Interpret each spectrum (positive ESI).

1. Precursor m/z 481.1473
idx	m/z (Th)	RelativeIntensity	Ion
1	72.923	6
2	99.107	6
3	211.037	12	C11H8NaO3+
4	223.170	6
5	225.052	26	C12H10NaO3+
6	230.055	13	C11H11NaO4+•
7	246.203	6
8	248.066	40	C11H13NaO5+•
9	262.178	7
10	267.063	16	C14H12NaO4+
11	269.078	12	C14H14NaO4+
12	270.288	7
13	303.329	9
14	402.783	6
15	433.126	10	C23H22NaO7+
16	435.105	29	C22H20NaO8+
17	450.128	81	C23H23NaO8+•
18	481.147	100	C24H26NaO9+ precursor
Annotation: C24H26NaO9+; most likely C24H26O9 as [M+Na]+. No structure assigned. Eluted at 7.1 min.

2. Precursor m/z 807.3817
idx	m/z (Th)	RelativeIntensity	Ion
1	58.066	17	C3H8N+
2	69.034	13	C4H5O+
3	95.050	10	C6H7O+
4	95.086	13	C7H11+
5	97.077	14	C5H9N2+
6	99.044	11	C5H7O2+
7	99.092	46	C5H11N2+
8	101.108	100	C5H13N2+
9	107.086	24	C8H11+
10	109.065	20	C7H9O+
11	109.101	14	C8H13+
12	123.081	16	C8H11O+
13	137.060	33	C8H9O2+
14	167.070	11	C9H11O3+
15	179.107	12	C11H15O2+
16	224.199	12
17	299.066	13	C15H11N2O5+
18	399.166	23
Annotation: Composition C42H55N4O12+; not identified further. Likely class: Naphthofurans. Eluted at 7.2 min.

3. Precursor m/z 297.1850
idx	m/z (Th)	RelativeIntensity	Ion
1	57.071	4	C4H9+
2	81.070	5	C6H9+
3	93.070	10	C7H9+
4	95.086	7	C7H11+
5	107.086	6	C8H11+
6	131.086	9	C10H11+
7	145.101	76	C11H13+
8	157.101	8	C12H13+
9	159.998	8
10	169.101	6	C13H13+
11	181.101	5	C14H13+
12	195.117	28	C15H15+
13	209.133	12	C16H17+
14	236.156	27	C18H20+•
15	237.164	10	C18H21+
16	251.179	33	C19H23+
17	282.161	20	C19H22O2+•
18	297.185	100	C20H25O2+ precursor
Annotation: Composition C20H25O2+; not identified further. Likely class: Prenol lipids. Eluted at 7.3 min.

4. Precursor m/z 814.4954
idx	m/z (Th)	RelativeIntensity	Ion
1	83.050	24	C5H7O+
2	88.076	7	C4H10NO+
3	95.086	18
4	98.097	4	C6H12N+
5	109.065	100	C7H9O+
6	113.096	5	C7H13O+
7	156.102	5	C8H14NO2+
8	174.113	38	C8H16NO3+
9	257.175	7	C14H25O4+
Annotation: Level 3: related to the [M+H]+ ion of Turimycin H-5, COC1C(O)CC(=O)OC(C)CC=CC=CC(O)C(C)CC(CC=O)C1OC1OC(C)C(OC2CC(C)(O)C(OC(=O)CC(C)C)C(C)O2)C(N(C)C)C1O, with +C2H4 (+28.0313 Da). Likely C42H71NO14, observed as [M+H]+. Eluted at 7.3 min.

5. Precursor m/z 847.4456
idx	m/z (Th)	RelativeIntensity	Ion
1	165.052	10	C7H10NaO3+
2	167.068	5	C7H12NaO3+
3	169.047	10	C6H10NaO4+
4	183.063	6	C7H12NaO4+
5	201.073	8	C7H14NaO5+
6	271.115	7	C11H20NaO6+
7	303.325	12
8	303.331	11
9	324.118	6	C14H21NaO7+•
10	325.125	31	C14H22NaO7+
11	438.703	4
12	439.245	4	C25H36NaO5+
13	505.241	15	C25H38NaO9+
14	599.319	10	C32H48NaO9+
15	601.335	5	C32H50NaO9+
16	617.330	16	C32H50NaO10+
17	720.064	5
18	847.445	100	C43H68NaO15+ precursor
Annotation: C43H68NaO15+; most likely C43H68O15 as [M+Na]+. No structure assigned. Likely class: Organooxygen compounds. Eluted at 7.5 min.
Candidates for C43H68O15 [M+Na]+, with the chance of each: CCC1C=C(C)C(O)CC=CC=C(COC2OC(C)C(O)C(O)C2OC)C(=O)OC(C(C)O)CC=C(C)C=C(C)C1OC1OC(C)(C)C(OC(=O)C(C)C)C(O)C1O 54%; other 46%

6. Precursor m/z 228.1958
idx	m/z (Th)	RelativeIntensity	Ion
1	55.055	21	C4H7+
2	67.055	36	C5H7+
3	69.071	21	C5H9+
4	81.070	47	C6H9+
5	83.086	41	C6H11+
6	93.070	12	C7H9+
7	95.086	100	C7H11+
8	97.065	7	C6H9O+
9	97.102	19	C7H13+
10	109.102	58	C8H13+
11	111.081	8	C7H11O+
12	119.086	9	C9H11+
13	123.117	7	C9H15+
14	133.101	13	C10H13+
15	175.148	31	C13H19+
16	193.159	12	C13H21O+
17	204.967	17
18	222.977	8
Annotation: Composition C13H26NO2+; not identified further. Likely class: Fatty Acyls. Eluted at 7.6 min.

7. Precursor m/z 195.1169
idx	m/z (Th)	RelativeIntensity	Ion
1	153.070	4	C12H9+
2	155.086	3	C12H11+
3	165.070	29	C13H9+
4	166.078	2
5	167.086	10	C13H11+
6	179.086	4	C14H11+
7	180.093	44	C14H12+•
8	195.117	100	C15H15+ precursor
Annotation: Composition C15H15+; not identified further. Eluted at 7.9 min.

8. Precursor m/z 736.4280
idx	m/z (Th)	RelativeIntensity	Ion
1	70.066	5	C4H8N+
2	86.061	6	C4H8NO+
3	86.097	13	C5H12N+
4	100.076	100	C5H10NO+
5	102.055	5	C4H8NO2+
6	117.070	6	C9H9+
7	120.081	7	C8H10N+
8	144.066	37	C6H10NO3+
9	224.191	9
10	224.195	6
11	302.097	4	C23H12N+
12	303.034	4
13	303.328	7
Annotation: C40H58N5O8+; most likely C40H57N5O8 as [M+H]+. No structure assigned. Eluted at 7.9 min.
Candidates, with the chance of each: CC(C)CC(NC(=O)C(CCc1ccccc1)NC(=O)C[N+]1([O-])CCOCC1)C(=O)NC(Cc1ccccc1)C(=O)NC(CC(C)C)C(=O)C1(C)CO1 as [M+H]+ (in silico) 12%; CC(C)CC(NC(=O)C(CCc1ccccc1)NC(=O)CN1CCOCC1)C(=O)NC(Cc1ccccc1)C(=O)NC(CC(C)C)C(=O)C1(CO)CO1 as [M+H]+ 4%; COC(=O)C=CC(CC(C)C)NC(=O)C(Cc1ccccc1)NC(=O)C(CC(C)C)NC(=O)C(CCc1ccccc1)NC(=O)C[N+]1([O-])CCOCC1 as [M+H]+ (in silico) 3%; CC(C)CC(NC(=O)C(CCc1ccccc1)NC(=O)C[N+]1([O-])CCOCC1)C(=O)NC(Cc1ccccc1)C(=O)NC(CC(C)C)C(=O)C(C)(O)CO as [M+H-H2O]+ (in silico) 3%; other 78%

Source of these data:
Acquired on: Q Exactive HF
Preparation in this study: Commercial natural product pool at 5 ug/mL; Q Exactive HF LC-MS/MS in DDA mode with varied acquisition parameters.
Sample: method: DDA, MS2 resolution 120K; material: commercial natural products pool; dose: 5 ug/mL
Data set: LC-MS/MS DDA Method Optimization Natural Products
Tags: Natural compounds, Parameters, DDA
